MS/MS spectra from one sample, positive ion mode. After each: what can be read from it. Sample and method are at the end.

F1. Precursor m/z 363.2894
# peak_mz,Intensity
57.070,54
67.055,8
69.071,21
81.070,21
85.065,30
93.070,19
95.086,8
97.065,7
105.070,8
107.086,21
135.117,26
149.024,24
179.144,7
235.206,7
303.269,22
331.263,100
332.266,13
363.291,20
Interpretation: Best ion formula, uncertain: C23H39O3+. (p = 0.63). tR 4.8 min.
Peak formulas, by exact mass: m/z 57.070 C4H9+; m/z 67.055 C5H7+; m/z 69.071 C5H9+; m/z 81.070 C6H9+; m/z 85.065 C5H9O+; m/z 93.070 C7H9+; m/z 95.086 C7H11+; m/z 97.065 C6H9O+; m/z 105.070 C8H9+; m/z 107.086 C8H11+; m/z 135.117 C10H15+; m/z 179.144 C12H19O+; m/z 235.206 C16H27O+; m/z 303.269 C21H35O+; m/z 331.263 C22H35O2+; m/z 363.291 C23H39O3+ precursor

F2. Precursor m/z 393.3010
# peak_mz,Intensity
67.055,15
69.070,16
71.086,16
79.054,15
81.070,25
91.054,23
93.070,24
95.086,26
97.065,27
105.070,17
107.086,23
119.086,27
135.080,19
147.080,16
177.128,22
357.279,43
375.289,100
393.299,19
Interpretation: The ion is C24H41O4+. (p = 0.99). tR 4.7 min.
Peak formulas, by exact mass: m/z 67.055 C5H7+; m/z 69.070 C5H9+; m/z 71.086 C5H11+; m/z 79.054 C6H7+; m/z 81.070 C6H9+; m/z 91.054 C7H7+; m/z 93.070 C7H9+; m/z 95.086 C7H11+; m/z 97.065 C6H9O+; m/z 105.070 C8H9+; m/z 107.086 C8H11+; m/z 119.086 C9H11+; m/z 135.080 C9H11O+; m/z 147.080 C10H11O+; m/z 177.128 C12H17O+; m/z 357.279 C24H37O2+; m/z 375.289 C24H39O3+; m/z 393.299 C24H41O4+ precursor

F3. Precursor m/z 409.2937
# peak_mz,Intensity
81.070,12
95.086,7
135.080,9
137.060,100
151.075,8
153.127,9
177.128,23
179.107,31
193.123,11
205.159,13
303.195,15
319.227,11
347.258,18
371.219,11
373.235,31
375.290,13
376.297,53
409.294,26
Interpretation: Best ion formula, uncertain: C24H41O5+. (p = 0.77). tR 4.5 min.
Peak formulas, by exact mass: m/z 81.070 C6H9+; m/z 95.086 C7H11+; m/z 135.080 C9H11O+; m/z 137.060 C8H9O2+; m/z 151.075 C9H11O2+; m/z 153.127 C10H17O+; m/z 177.128 C12H17O+; m/z 179.107 C11H15O2+; m/z 193.123 C12H17O2+; m/z 205.159 C14H21O+; m/z 319.227 C20H31O3+; m/z 347.258 C22H35O3+; m/z 409.294 C24H41O5+ precursor

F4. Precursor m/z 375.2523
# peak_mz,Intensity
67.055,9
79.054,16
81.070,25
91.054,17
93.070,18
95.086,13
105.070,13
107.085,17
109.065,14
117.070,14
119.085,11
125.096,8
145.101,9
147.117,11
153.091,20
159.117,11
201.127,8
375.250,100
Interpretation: C23H34O4, [M+H]+: Digitoxigenin or an isomer (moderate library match). CC12CCC(O)CC1CCC1C2CCC2(C)C(C3=CC(=O)OC3)CCC12O. (Steroids and steroid derivatives). tR 4.6 min.
Peak formulas, by exact mass: m/z 67.055 C5H7+; m/z 79.054 C6H7+; m/z 81.070 C6H9+; m/z 91.054 C7H7+; m/z 93.070 C7H9+; m/z 95.086 C7H11+; m/z 105.070 C8H9+; m/z 107.085 C8H11+; m/z 117.070 C9H9+; m/z 119.085 C9H11+; m/z 145.101 C11H13+; m/z 159.117 C12H15+; m/z 375.250 C23H35O4+ precursor

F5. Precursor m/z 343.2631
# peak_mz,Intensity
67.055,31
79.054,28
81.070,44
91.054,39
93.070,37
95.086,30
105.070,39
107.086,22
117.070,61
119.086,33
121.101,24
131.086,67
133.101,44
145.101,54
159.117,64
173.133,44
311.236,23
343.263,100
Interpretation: The ion is C23H35O2+. (p = 1.00). tR 5.2 min.
Peak formulas, by exact mass: m/z 67.055 C5H7+; m/z 79.054 C6H7+; m/z 81.070 C6H9+; m/z 91.054 C7H7+; m/z 93.070 C7H9+; m/z 95.086 C7H11+; m/z 105.070 C8H9+; m/z 107.086 C8H11+; m/z 117.070 C9H9+; m/z 119.086 C9H11+; m/z 121.101 C9H13+; m/z 131.086 C10H11+; m/z 133.101 C10H13+; m/z 145.101 C11H13+; m/z 159.117 C12H15+; m/z 173.133 C13H17+; m/z 311.236 C22H31O+; m/z 343.263 C23H35O2+ precursor

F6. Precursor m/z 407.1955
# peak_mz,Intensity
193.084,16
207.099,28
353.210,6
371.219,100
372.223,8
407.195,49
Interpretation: Likely formula C21H33ClO4 ([M+Na]+, ion C21H33ClNaO4+). (p = 0.98). tR 4.6 min.
Candidates for C21H33ClO4 [M+Na]+, with the chance of each: O=C(O)CCCC=CCC1C(Cl)CC(O)C1C=CC(O)C1CCCCC1 (7%); CCC=CCC=CCC(O)C=CC(Cl)C(O)CC=CCCCC(=O)OC (in silico) (3%); not listed (90%)
Peak formulas, by exact mass: m/z 193.084 C9H14NaO3+; m/z 207.099 C10H16NaO3+; m/z 371.219 C21H32NaO4+; m/z 407.195 C21H33ClNaO4+ precursor

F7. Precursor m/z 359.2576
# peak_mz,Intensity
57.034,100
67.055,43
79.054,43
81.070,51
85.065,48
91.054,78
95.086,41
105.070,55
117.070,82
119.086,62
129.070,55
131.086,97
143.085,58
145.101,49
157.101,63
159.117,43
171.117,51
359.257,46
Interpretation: The ion is C23H35O3+. (p = 1.00). tR 5.2 min.
Peak formulas, by exact mass: m/z 57.034 C3H5O+; m/z 67.055 C5H7+; m/z 79.054 C6H7+; m/z 81.070 C6H9+; m/z 85.065 C5H9O+; m/z 91.054 C7H7+; m/z 95.086 C7H11+; m/z 105.070 C8H9+; m/z 117.070 C9H9+; m/z 119.086 C9H11+; m/z 129.070 C10H9+; m/z 131.086 C10H11+; m/z 143.085 C11H11+; m/z 145.101 C11H13+; m/z 157.101 C12H13+; m/z 159.117 C12H15+; m/z 171.117 C13H15+; m/z 359.257 C23H35O3+ precursor

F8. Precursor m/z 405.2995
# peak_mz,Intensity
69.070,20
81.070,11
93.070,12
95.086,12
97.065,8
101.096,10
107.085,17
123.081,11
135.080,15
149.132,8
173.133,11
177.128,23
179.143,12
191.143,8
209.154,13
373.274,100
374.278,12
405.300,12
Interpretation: The ion is C25H41O4+. (p = 0.99). tR 5.3 min.
Peak formulas, by exact mass: m/z 69.070 C5H9+; m/z 81.070 C6H9+; m/z 93.070 C7H9+; m/z 95.086 C7H11+; m/z 97.065 C6H9O+; m/z 101.096 C6H13O+; m/z 107.085 C8H11+; m/z 123.081 C8H11O+; m/z 135.080 C9H11O+; m/z 149.132 C11H17+; m/z 173.133 C13H17+; m/z 177.128 C12H17O+; m/z 179.143 C12H19O+; m/z 191.143 C13H19O+; m/z 209.154 C13H21O2+; m/z 373.274 C24H37O3+; m/z 405.300 C25H41O4+ precursor

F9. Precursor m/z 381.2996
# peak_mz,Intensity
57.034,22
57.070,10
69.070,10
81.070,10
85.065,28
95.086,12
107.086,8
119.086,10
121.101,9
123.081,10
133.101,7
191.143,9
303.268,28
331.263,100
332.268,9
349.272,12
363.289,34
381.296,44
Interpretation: The ion is C23H41O4+. (p = 1.00). tR 4.8 min.
Peak formulas, by exact mass: m/z 57.034 C3H5O+; m/z 57.070 C4H9+; m/z 69.070 C5H9+; m/z 81.070 C6H9+; m/z 85.065 C5H9O+; m/z 95.086 C7H11+; m/z 107.086 C8H11+; m/z 119.086 C9H11+; m/z 121.101 C9H13+; m/z 123.081 C8H11O+; m/z 133.101 C10H13+; m/z 191.143 C13H19O+; m/z 303.268 C21H35O+; m/z 331.263 C22H35O2+; m/z 349.272 C22H37O3+; m/z 363.289 C23H39O3+; m/z 381.296 C23H41O4+ precursor

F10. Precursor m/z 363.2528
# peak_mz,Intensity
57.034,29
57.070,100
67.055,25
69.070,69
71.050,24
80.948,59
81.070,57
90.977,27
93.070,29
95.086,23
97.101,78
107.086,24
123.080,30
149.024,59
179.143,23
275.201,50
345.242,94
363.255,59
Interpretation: The ion is C22H35O4+. (p = 0.99). tR 4.7 min.
Peak formulas, by exact mass: m/z 57.034 C3H5O+; m/z 57.070 C4H9+; m/z 67.055 C5H7+; m/z 69.070 C5H9+; m/z 71.050 C4H7O+; m/z 81.070 C6H9+; m/z 93.070 C7H9+; m/z 95.086 C7H11+; m/z 97.101 C7H13+; m/z 107.086 C8H11+; m/z 123.080 C8H11O+; m/z 149.024 C8H5O3+; m/z 179.143 C12H19O+; m/z 275.201 C18H27O2+; m/z 345.242 C22H33O3+; m/z 363.255 C22H35O4+ precursor

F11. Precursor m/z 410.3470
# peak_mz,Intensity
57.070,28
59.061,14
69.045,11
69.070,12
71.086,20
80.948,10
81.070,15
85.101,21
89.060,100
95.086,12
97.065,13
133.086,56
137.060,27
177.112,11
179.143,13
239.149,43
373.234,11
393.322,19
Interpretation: Likely formula C21H44O6 ([M+NH4]+, ion C21H48NO6+). Class: Organooxygen compounds. (p = 0.92). tR 4.7 min.
Candidates for C21H44O6 [M+NH4]+, with the chance of each: 2-[2-[2-[2-(2-undecoxyethoxy)ethoxy]ethoxy]ethoxy]ethanol, CCCCCCCCCCCOCCOCCOCCOCCOCCO (22%); CCCCCCCCCC(C)OCCOCCOCCOCCOCCO (13%); not listed (65%)
Peak formulas, by exact mass: m/z 57.070 C4H9+; m/z 69.070 C5H9+; m/z 71.086 C5H11+; m/z 81.070 C6H9+; m/z 85.101 C6H13+; m/z 95.086 C7H11+; m/z 97.065 C6H9O+; m/z 137.060 C8H9O2+; m/z 179.143 C12H19O+; m/z 239.149 C10H23O6+; m/z 393.322 C21H45O6+

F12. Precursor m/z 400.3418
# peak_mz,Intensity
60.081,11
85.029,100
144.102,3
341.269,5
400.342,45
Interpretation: The ion is C23H46NO4+. Class: Fatty Acyls. (p = 1.00). tR 4.6 min.
Peak formulas, by exact mass: m/z 60.081 C3H10N+; m/z 85.029 C4H5O2+; m/z 341.269 C20H37O4+; m/z 400.342 C23H46NO4+ precursor

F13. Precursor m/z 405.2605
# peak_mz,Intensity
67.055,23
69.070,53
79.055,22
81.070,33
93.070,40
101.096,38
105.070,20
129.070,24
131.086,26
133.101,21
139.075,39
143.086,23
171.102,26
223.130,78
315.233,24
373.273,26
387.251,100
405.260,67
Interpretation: Likely formula C22H38O5 ([M+Na]+, ion C22H38NaO5+). (p = 0.92). tR 4.5 min.
Candidates for C22H38O5 [M+Na]+, with the chance of each: misoprostol, CCCCC(C)(O)CC=CC1C(O)CC(=O)C1CCCCCCC(=O)OC (26%); CCCCCC1C(O)CC(O)C1C=CC(O)CC=CCCCCCC(=O)O (7%); 9-(oxiran-2-yl)nonanoyl 9-(oxiran-2-yl)nonanoate, O=C(CCCCCCCCC1CO1)OC(=O)CCCCCCCCC1CO1 (6%); 17(R)-17-F2t-dihomo-IsoP, CCCCCC(O)C=CC1C(O)CC(O)C1CC=CCCCCCC(=O)O (6%); not listed (55%)
Peak formulas, by exact mass: m/z 67.055 C5H7+; m/z 69.070 C5H9+; m/z 79.055 C6H7+; m/z 81.070 C6H9+; m/z 93.070 C7H9+; m/z 101.096 C6H13O+; m/z 105.070 C8H9+; m/z 129.070 C10H9+; m/z 131.086 C10H11+; m/z 133.101 C10H13+; m/z 139.075 C8H11O2+; m/z 143.086 C11H11+; m/z 171.102 C9H15O3+; m/z 223.130 C11H20NaO3+; m/z 315.233 C21H31O2+; m/z 387.251 C22H36NaO4+; m/z 405.260 C22H38NaO5+ precursor

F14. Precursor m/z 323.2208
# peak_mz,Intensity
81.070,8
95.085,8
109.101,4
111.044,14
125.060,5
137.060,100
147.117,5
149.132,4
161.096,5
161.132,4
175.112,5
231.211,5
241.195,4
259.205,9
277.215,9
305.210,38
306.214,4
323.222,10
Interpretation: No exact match. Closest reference: 5-(1,2,4a,5-tetramethyl-7-oxo-3,4,8,8a-tetrahydro-2H-naphthalen-1-yl)-3-methylpentanoic acid, CC1=CC(=O)CC2C1(C)CCC(C)C2(C)CCC(C)CC(=O)O ([M+H]+ 321.2424), shifted by +1.9793 (+O -CH2). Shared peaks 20, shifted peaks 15. Formula C19H30O4, [M+H]+. Treat the relationship as a lead only. tR 4.5 min.
Peak formulas, by exact mass: m/z 81.070 C6H9+; m/z 95.085 C7H11+; m/z 109.101 C8H13+; m/z 111.044 C6H7O2+; m/z 125.060 C7H9O2+; m/z 137.060 C8H9O2+; m/z 147.117 C11H15+; m/z 149.132 C11H17+; m/z 161.096 C11H13O+; m/z 161.132 C12H17+; m/z 175.112 C12H15O+; m/z 259.205 C18H27O+; m/z 305.210 C19H29O3+; m/z 323.222 C19H31O4+ precursor

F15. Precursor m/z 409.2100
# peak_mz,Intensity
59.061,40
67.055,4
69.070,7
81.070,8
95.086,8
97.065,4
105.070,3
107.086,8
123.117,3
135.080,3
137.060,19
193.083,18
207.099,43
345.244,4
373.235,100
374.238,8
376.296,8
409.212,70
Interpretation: Likely formula C21H35ClO4 ([M+Na]+, ion C21H35ClNaO4+). (p = 0.90). tR 4.7 min.
Candidates for C21H35ClO4 [M+Na]+, with the chance of each: O=C(O)CCCCCCC1C(Cl)CC(O)C1C=CC(O)C1CCCCC1 (6%); CCCCC(C)C(O)C=CC1C(O)CC(Cl)C1CCCCC=CC(=O)O (5%); COC(=O)C1C(C)(O)CCC2C(C)(CCC=C(C)C)C(Cl)CC(O)C12C (in silico) (5%); CCCCCC(C)(O)C=CC1C(O)CC(Cl)C1CC=CCCCC(=O)O (4%); not listed (80%)
Peak formulas, by exact mass: m/z 67.055 C5H7+; m/z 69.070 C5H9+; m/z 81.070 C6H9+; m/z 95.086 C7H11+; m/z 107.086 C8H11+; m/z 137.060 C8H9O2+; m/z 193.083 C9H14NaO3+; m/z 207.099 C10H16NaO3+; m/z 373.235 C21H34NaO4+; m/z 409.212 C21H35ClNaO4+ precursor

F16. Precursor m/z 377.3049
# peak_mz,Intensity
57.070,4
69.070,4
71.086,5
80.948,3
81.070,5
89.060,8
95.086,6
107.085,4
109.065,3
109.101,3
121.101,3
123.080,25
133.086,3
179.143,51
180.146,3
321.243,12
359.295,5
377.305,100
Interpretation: The ion is C24H41O3+. (p = 0.99). tR 5.2 min.
Peak formulas, by exact mass: m/z 57.070 C4H9+; m/z 69.070 C5H9+; m/z 71.086 C5H11+; m/z 81.070 C6H9+; m/z 95.086 C7H11+; m/z 107.085 C8H11+; m/z 109.065 C7H9O+; m/z 109.101 C8H13+; m/z 121.101 C9H13+; m/z 123.080 C8H11O+; m/z 179.143 C12H19O+; m/z 321.243 C20H33O3+; m/z 359.295 C24H39O2+; m/z 377.305 C24H41O3+ precursor

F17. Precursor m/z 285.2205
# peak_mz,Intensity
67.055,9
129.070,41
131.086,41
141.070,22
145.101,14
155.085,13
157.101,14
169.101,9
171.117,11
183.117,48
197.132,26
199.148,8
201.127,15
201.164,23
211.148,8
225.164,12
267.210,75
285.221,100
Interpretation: The ion is C20H29O+. (p = 1.00). tR 4.5 min.
Peak formulas, by exact mass: m/z 67.055 C5H7+; m/z 129.070 C10H9+; m/z 131.086 C10H11+; m/z 141.070 C11H9+; m/z 145.101 C11H13+; m/z 155.085 C12H11+; m/z 157.101 C12H13+; m/z 169.101 C13H13+; m/z 171.117 C13H15+; m/z 183.117 C14H15+; m/z 197.132 C15H17+; m/z 199.148 C15H19+; m/z 201.127 C14H17O+; m/z 201.164 C15H21+; m/z 211.148 C16H19+; m/z 225.164 C17H21+; m/z 267.210 C20H27+; m/z 285.221 C20H29O+ precursor

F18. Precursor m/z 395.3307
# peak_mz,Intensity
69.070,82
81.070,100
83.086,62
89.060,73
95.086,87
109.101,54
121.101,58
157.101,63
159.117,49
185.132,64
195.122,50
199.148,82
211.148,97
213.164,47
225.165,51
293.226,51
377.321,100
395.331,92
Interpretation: The ion is C28H43O+. Class: Steroids and steroid derivatives. (p = 0.99). tR 5.1 min.
Candidates for C28H42O [M+H]+, with the chance of each: CC(C)C(C)C=CC(C)C1CC=C2C3=C(CCC21C)C1(C)CCC(O)CC1=CC3 (10%); not listed (90%)
Peak formulas, by exact mass: m/z 69.070 C5H9+; m/z 81.070 C6H9+; m/z 83.086 C6H11+; m/z 95.086 C7H11+; m/z 109.101 C8H13+; m/z 121.101 C9H13+; m/z 157.101 C12H13+; m/z 159.117 C12H15+; m/z 185.132 C14H17+; m/z 199.148 C15H19+; m/z 211.148 C16H19+; m/z 213.164 C16H21+; m/z 225.165 C17H21+; m/z 293.226 C22H29+; m/z 377.321 C28H41+; m/z 395.331 C28H43O+ precursor

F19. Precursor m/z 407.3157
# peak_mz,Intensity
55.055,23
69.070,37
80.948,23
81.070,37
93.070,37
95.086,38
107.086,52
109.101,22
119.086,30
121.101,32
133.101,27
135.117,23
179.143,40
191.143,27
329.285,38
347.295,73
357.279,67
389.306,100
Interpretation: The ion is C25H43O4+. (p = 0.99). tR 4.6 min.
Peak formulas, by exact mass: m/z 55.055 C4H7+; m/z 69.070 C5H9+; m/z 81.070 C6H9+; m/z 93.070 C7H9+; m/z 95.086 C7H11+; m/z 107.086 C8H11+; m/z 109.101 C8H13+; m/z 119.086 C9H11+; m/z 121.101 C9H13+; m/z 133.101 C10H13+; m/z 135.117 C10H15+; m/z 179.143 C12H19O+; m/z 191.143 C13H19O+; m/z 329.285 C23H37O+; m/z 347.295 C23H39O2+; m/z 357.279 C24H37O2+; m/z 389.306 C25H41O3+

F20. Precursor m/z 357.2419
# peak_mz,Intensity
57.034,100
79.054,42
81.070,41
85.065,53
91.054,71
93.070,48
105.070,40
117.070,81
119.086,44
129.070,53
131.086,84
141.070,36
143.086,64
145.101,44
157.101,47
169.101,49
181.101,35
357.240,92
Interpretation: Not annotated. tR 5.1 min.

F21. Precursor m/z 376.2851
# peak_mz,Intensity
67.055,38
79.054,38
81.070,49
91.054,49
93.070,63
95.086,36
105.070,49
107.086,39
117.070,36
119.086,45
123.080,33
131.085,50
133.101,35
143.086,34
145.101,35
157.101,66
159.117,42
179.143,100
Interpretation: The ion is C23H38NO3+. (p = 0.99). tR 5.0 min.
Peak formulas, by exact mass: m/z 67.055 C5H7+; m/z 79.054 C6H7+; m/z 81.070 C6H9+; m/z 91.054 C7H7+; m/z 93.070 C7H9+; m/z 95.086 C7H11+; m/z 105.070 C8H9+; m/z 107.086 C8H11+; m/z 117.070 C9H9+; m/z 119.086 C9H11+; m/z 123.080 C8H11O+; m/z 131.085 C10H11+; m/z 133.101 C10H13+; m/z 143.086 C11H11+; m/z 145.101 C11H13+; m/z 157.101 C12H13+; m/z 159.117 C12H15+; m/z 179.143 C12H19O+

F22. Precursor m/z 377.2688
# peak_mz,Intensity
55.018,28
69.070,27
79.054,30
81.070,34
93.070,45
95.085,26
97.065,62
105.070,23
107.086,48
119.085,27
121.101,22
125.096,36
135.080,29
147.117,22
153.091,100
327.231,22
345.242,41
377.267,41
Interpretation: Likely formula C23H36O4 ([M+H]+, ion C23H37O4+). (p = 0.82). tR 4.9 min.
Peak formulas, by exact mass: m/z 55.018 C3H3O+; m/z 69.070 C5H9+; m/z 79.054 C6H7+; m/z 81.070 C6H9+; m/z 93.070 C7H9+; m/z 95.085 C7H11+; m/z 97.065 C6H9O+; m/z 105.070 C8H9+; m/z 107.086 C8H11+; m/z 119.085 C9H11+; m/z 121.101 C9H13+; m/z 125.096 C8H13O+; m/z 135.080 C9H11O+; m/z 147.117 C11H15+; m/z 153.091 C9H13O2+; m/z 327.231 C22H31O2+; m/z 345.242 C22H33O3+; m/z 377.267 C23H37O4+ precursor

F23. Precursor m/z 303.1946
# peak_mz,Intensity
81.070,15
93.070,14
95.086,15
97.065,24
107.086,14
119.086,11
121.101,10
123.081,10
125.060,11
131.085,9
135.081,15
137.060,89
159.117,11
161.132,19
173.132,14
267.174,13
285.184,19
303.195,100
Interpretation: The ion is C19H27O3+. Class: Steroids and steroid derivatives. (p = 1.00). tR 4.9 min.
Peak formulas, by exact mass: m/z 81.070 C6H9+; m/z 93.070 C7H9+; m/z 95.086 C7H11+; m/z 97.065 C6H9O+; m/z 107.086 C8H11+; m/z 119.086 C9H11+; m/z 121.101 C9H13+; m/z 123.081 C8H11O+; m/z 125.060 C7H9O2+; m/z 131.085 C10H11+; m/z 135.081 C9H11O+; m/z 137.060 C8H9O2+; m/z 159.117 C12H15+; m/z 161.132 C12H17+; m/z 173.132 C13H17+; m/z 267.174 C19H23O+; m/z 285.184 C19H25O2+; m/z 303.195 C19H27O3+ precursor

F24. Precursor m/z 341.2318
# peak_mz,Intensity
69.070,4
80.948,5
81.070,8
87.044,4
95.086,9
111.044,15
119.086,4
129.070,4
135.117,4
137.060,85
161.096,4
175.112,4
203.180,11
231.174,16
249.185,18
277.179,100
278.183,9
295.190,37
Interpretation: Likely formula C19H32O5 ([M+H]+, ion C19H33O5+). (p = 0.96). tR 4.7 min.
Candidates for C19H32O5 [M+H]+, with the chance of each: COC(=O)CCCCCCCCCCC1(OC)OC(=O)C(C)=C1C (26%); CCOC(=O)CCCCCCCCCCC1(O)OC(=O)C(C)=C1C (in silico) (3%); not listed (71%)
Peak formulas, by exact mass: m/z 69.070 C5H9+; m/z 81.070 C6H9+; m/z 87.044 C4H7O2+; m/z 95.086 C7H11+; m/z 111.044 C6H7O2+; m/z 135.117 C10H15+; m/z 137.060 C8H9O2+; m/z 161.096 C11H13O+; m/z 203.180 C15H23+; m/z 231.174 C16H23O+; m/z 249.185 C16H25O2+; m/z 277.179 C17H25O3+; m/z 295.190 C17H27O4+

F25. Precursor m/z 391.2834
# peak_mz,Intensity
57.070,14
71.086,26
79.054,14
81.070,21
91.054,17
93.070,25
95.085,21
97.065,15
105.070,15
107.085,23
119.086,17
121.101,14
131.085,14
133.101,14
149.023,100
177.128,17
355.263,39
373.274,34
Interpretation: The ion is C24H39O4+. (p = 0.99). tR 4.5 min.
Peak formulas, by exact mass: m/z 57.070 C4H9+; m/z 71.086 C5H11+; m/z 79.054 C6H7+; m/z 81.070 C6H9+; m/z 91.054 C7H7+; m/z 93.070 C7H9+; m/z 95.085 C7H11+; m/z 97.065 C6H9O+; m/z 105.070 C8H9+; m/z 107.085 C8H11+; m/z 119.086 C9H11+; m/z 121.101 C9H13+; m/z 131.085 C10H11+; m/z 133.101 C10H13+; m/z 149.023 C8H5O3+; m/z 177.128 C12H17O+; m/z 355.263 C24H35O2+; m/z 373.274 C24H37O3+

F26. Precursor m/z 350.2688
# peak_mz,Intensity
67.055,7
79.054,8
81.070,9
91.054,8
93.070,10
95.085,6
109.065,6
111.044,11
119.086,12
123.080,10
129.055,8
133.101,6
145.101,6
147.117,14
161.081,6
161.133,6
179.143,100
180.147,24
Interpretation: The ion is C21H36NO3+. (p = 1.00). tR 4.8 min.
Peak formulas, by exact mass: m/z 67.055 C5H7+; m/z 79.054 C6H7+; m/z 81.070 C6H9+; m/z 91.054 C7H7+; m/z 93.070 C7H9+; m/z 95.085 C7H11+; m/z 109.065 C7H9O+; m/z 111.044 C6H7O2+; m/z 119.086 C9H11+; m/z 123.080 C8H11O+; m/z 129.055 C6H9O3+; m/z 133.101 C10H13+; m/z 145.101 C11H13+; m/z 147.117 C11H15+; m/z 161.133 C12H17+; m/z 179.143 C12H19O+

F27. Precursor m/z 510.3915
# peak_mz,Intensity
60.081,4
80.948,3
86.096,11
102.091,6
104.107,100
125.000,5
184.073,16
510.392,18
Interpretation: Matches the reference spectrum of LPC O-18:0: C26H56NO6P, ion [M+H]+. The spectrum gives chain length, not branching or attachment site. (ether lysophosphatidylcholine). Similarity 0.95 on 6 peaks. tR 4.9 min.
Peak formulas, by exact mass: m/z 60.081 C3H10N+; m/z 86.096 C5H12N+; m/z 104.107 C5H14NO+; m/z 125.000 C2H6O4P+; m/z 184.073 C5H15NO4P+; m/z 510.392 C26H57NO6P+ precursor

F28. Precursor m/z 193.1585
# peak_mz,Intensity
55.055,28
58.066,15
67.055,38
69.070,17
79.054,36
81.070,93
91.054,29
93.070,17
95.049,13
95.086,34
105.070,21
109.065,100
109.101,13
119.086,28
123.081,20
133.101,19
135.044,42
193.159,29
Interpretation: The ion is C13H21O+. (p = 1.00). tR 4.8 min.
Peak formulas, by exact mass: m/z 55.055 C4H7+; m/z 67.055 C5H7+; m/z 69.070 C5H9+; m/z 79.054 C6H7+; m/z 81.070 C6H9+; m/z 91.054 C7H7+; m/z 93.070 C7H9+; m/z 95.049 C6H7O+; m/z 95.086 C7H11+; m/z 105.070 C8H9+; m/z 109.065 C7H9O+; m/z 109.101 C8H13+; m/z 119.086 C9H11+; m/z 123.081 C8H11O+; m/z 133.101 C10H13+; m/z 193.159 C13H21O+ precursor

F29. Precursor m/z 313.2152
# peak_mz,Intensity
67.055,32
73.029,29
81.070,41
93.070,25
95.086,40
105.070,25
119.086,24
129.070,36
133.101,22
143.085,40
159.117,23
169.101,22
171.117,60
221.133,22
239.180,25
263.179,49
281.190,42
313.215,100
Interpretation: The ion is C21H29O2+. (p = 1.00). tR 4.6 min.
Peak formulas, by exact mass: m/z 67.055 C5H7+; m/z 73.029 C3H5O2+; m/z 81.070 C6H9+; m/z 93.070 C7H9+; m/z 95.086 C7H11+; m/z 105.070 C8H9+; m/z 119.086 C9H11+; m/z 129.070 C10H9+; m/z 133.101 C10H13+; m/z 143.085 C11H11+; m/z 159.117 C12H15+; m/z 169.101 C13H13+; m/z 171.117 C13H15+; m/z 239.180 C18H23+; m/z 263.179 C20H23+; m/z 281.190 C20H25O+; m/z 313.215 C21H29O2+ precursor

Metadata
Source given for the study: environmental samples
Instrument: Q Exactive
Study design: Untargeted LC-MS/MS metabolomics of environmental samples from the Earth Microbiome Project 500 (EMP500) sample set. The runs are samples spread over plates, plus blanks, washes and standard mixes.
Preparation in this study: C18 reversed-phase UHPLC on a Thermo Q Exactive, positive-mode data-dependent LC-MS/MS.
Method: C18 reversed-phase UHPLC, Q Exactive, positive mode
Study: EMP 500 Metabolomics
Keywords: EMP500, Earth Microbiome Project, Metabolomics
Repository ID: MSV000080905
